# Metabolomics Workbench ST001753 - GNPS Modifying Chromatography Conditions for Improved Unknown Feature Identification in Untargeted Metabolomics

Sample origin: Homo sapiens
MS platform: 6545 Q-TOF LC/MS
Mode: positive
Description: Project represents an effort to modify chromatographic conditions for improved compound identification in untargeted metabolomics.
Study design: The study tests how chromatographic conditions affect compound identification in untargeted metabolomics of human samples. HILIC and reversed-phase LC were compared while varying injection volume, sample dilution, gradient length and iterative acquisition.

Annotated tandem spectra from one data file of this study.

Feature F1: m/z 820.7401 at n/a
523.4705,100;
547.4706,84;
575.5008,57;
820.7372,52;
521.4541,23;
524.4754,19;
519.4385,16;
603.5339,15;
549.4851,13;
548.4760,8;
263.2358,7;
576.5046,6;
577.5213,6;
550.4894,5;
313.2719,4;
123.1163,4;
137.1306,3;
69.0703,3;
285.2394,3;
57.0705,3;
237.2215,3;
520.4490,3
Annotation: Lipid: TG 48:2 (C51H94O6, [M+NH4]+).

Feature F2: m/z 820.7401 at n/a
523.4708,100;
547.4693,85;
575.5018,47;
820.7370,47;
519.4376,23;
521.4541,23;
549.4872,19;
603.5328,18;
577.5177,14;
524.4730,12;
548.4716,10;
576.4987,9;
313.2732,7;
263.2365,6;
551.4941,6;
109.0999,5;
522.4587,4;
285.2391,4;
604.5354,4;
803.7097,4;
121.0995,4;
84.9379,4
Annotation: [M+NH4]+ of TG 48:2, C51H94O6 (rule-based lipid annotation).

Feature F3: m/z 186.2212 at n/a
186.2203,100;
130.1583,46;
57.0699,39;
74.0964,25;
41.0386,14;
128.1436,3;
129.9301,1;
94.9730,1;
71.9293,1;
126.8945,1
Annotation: Composition C12H28N+; not identified further.

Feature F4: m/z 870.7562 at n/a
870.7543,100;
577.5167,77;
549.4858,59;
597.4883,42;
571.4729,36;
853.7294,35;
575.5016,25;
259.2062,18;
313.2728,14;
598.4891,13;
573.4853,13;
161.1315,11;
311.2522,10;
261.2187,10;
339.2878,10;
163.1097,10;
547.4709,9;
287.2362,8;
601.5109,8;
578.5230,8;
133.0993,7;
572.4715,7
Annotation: Lipid: TG 52:5 (C55H96O6, [M+NH4]+).

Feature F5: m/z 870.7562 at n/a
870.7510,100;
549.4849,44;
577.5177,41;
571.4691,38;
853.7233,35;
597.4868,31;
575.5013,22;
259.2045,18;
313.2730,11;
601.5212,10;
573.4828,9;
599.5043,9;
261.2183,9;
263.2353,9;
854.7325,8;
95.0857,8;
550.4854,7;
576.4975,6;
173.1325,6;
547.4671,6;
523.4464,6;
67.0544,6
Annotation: Level 3: TG 52:5 | C55H96O6 | [M+NH4]+. Only the total of carbons and double bonds is known.

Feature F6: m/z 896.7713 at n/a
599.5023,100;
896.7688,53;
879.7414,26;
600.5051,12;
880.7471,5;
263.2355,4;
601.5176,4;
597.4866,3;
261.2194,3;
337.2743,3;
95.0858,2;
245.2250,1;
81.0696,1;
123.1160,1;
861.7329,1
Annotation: Lipid: TG 54:6 (C57H98O6, [M+NH4]+).

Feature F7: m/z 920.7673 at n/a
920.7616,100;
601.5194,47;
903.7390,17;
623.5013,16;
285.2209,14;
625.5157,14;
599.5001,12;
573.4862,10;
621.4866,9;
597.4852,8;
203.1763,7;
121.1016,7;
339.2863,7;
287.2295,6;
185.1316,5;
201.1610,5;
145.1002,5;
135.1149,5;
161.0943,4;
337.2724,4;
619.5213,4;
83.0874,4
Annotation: Lipid: TG 56:8 (C59H98O6, [M+NH4]+).

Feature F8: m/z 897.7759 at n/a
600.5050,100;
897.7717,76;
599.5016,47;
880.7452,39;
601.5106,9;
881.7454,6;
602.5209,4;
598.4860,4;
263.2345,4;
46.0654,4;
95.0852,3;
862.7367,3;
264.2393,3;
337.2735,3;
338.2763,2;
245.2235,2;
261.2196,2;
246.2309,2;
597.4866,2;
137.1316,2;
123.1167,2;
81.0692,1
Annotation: Unassigned.
